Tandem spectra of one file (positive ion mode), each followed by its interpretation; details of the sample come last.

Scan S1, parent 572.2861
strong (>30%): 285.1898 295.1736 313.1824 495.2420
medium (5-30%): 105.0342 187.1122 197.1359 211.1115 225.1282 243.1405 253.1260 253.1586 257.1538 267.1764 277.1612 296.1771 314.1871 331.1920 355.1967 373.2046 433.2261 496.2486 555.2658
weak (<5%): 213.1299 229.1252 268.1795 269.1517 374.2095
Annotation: The ion is C31H42NO9+. Confidence 1.00. Observed at 6.5 min.

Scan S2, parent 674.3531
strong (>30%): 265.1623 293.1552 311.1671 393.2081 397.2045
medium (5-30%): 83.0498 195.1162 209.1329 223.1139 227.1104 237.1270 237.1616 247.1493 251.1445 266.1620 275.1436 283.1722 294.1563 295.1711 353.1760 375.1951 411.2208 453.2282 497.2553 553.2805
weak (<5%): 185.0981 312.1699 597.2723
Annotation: Unassigned. Observed at 8.8 min.

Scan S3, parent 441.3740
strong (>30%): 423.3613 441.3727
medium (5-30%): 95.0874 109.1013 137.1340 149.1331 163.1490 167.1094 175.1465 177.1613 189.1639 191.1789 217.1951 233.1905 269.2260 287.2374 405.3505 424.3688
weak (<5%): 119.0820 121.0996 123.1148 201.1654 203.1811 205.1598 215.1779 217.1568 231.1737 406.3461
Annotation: The ion is C30H49O2+. Class: Prenol lipids. Confidence 1.00. Observed at 9.8 min.
Possible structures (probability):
Protopanaxatriol, CC(C)=CCCC(C)(O)C1CCC2(C)C1C(O)CC1C3(C)CCC(O)C(C)(C)C3C(O)CC12C as [M+H-2H2O]+, p=6%
soyasapogenol B, CC1(C)CC(O)C2(C)CCC3(C)C(=CCC4C5(C)CCC(O)C(C)(CO)C5CCC43C)C2C1 as [M+H-H2O]+, p=4%
something else, p=90%

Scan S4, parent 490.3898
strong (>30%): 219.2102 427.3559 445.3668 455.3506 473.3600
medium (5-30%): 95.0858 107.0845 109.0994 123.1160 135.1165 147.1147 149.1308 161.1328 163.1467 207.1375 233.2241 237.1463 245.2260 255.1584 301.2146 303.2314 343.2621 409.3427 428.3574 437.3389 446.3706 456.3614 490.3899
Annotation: The ion is C30H52NO4+. Confidence 1.00. Observed at 10.6 min.

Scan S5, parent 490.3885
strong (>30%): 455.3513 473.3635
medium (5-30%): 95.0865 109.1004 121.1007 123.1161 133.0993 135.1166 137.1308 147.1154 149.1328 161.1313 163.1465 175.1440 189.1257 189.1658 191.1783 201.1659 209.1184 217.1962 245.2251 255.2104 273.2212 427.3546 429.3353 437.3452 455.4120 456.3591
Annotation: C30H52NO4+; most likely C30H48O4 as [M+NH4]+. No structure assigned. Confidence 0.99. Observed at 11.0 min.

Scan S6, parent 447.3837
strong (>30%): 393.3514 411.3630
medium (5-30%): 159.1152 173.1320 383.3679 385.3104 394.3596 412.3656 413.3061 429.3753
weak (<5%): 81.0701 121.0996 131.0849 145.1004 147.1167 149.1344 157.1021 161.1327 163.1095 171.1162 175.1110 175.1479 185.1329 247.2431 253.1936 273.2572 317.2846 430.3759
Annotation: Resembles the [M+H]+ spectrum of cholestan-6-oxo-3,5-diol (LMST01010126) (CC(C)CCCC(C)C1CCC2C3CC(=O)C4(O)CC(O)CCC4(C)C3CCC12C, m/z 419.3520); the precursor differs by +C2H4. Likely C29H50O3, observed as [M+H]+. The formula is firmer than the structure. Observed at 11.0 min.

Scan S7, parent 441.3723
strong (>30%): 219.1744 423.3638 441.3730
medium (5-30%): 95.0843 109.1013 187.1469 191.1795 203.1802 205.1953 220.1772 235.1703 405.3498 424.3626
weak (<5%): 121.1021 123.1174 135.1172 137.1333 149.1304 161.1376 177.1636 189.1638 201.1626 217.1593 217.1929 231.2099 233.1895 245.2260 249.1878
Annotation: The ion is C30H49O2+. Confidence 1.00. Observed at 11.3 min.

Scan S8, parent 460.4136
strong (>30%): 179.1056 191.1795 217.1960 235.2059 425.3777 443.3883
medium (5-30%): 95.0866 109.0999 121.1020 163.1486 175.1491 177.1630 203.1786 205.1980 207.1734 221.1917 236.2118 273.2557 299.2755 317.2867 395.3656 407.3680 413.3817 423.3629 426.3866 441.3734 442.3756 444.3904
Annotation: C30H54NO2+; most likely C30H50O2 as [M+NH4]+. No structure assigned. Confidence 0.94. Observed at 11.4 min.

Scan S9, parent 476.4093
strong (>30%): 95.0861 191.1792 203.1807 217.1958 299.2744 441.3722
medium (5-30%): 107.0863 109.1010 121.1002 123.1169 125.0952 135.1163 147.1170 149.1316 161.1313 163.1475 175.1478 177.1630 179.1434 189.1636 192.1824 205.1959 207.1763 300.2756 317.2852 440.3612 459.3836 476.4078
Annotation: C30H54NO3+; most likely C30H50O3 as [M+NH4]+. No structure assigned. Confidence 0.94. Observed at 11.8 min.

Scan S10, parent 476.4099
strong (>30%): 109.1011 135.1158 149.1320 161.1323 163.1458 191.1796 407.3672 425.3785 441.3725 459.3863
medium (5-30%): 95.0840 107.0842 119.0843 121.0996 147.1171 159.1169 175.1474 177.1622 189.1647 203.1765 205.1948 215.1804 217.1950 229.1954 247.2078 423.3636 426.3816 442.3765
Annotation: C30H54NO3+; most likely C30H50O3 as [M+NH4]+. No structure assigned. Confidence 0.97. Observed at 12.8 min.

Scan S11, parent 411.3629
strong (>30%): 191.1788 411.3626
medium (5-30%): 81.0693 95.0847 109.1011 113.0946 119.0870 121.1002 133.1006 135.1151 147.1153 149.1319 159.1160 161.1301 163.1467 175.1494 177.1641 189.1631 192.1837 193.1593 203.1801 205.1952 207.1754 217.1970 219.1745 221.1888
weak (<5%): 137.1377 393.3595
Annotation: The ion is C29H47O+. Class: Prenol lipids. Confidence 1.00. Observed at 13.0 min.

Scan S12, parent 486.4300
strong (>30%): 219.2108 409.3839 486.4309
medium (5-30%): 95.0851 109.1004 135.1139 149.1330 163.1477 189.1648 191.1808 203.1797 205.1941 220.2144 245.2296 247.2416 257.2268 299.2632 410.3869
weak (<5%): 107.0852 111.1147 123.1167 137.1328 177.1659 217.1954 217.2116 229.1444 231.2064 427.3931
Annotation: C32H56NO2+; most likely C32H52O2 as [M+NH4]+. No structure assigned. Class: Prenol lipids. Confidence 0.90. Observed at 13.1 min.
Possible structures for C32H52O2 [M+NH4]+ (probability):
lupeol acetate, C=C(C)C1CCC2(C)CCC3(C)C(CCC4C5(C)CCC(OC(C)=O)C(C)(C)C5CCC43C)C12, p=18%
taraxasterol acetate, C=C1CCC2(C)CCC3(C)C(CCC4C5(C)CCC(OC(C)=O)C(C)(C)C5CCC43C)C2C1C, p=12%
Germanicol acetate, CC(=O)OC1CCC2(C)C(CCC3(C)C2CCC2C4=CC(C)(C)CCC4(C)CCC23C)C1(C)C, p=9%
something else, p=61%

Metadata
Organism: Euphorbia segetalis
MS platform: Maxis II q-TOF
Preparation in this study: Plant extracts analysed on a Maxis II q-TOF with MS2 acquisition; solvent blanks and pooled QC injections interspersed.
Dataset: Various plant parts
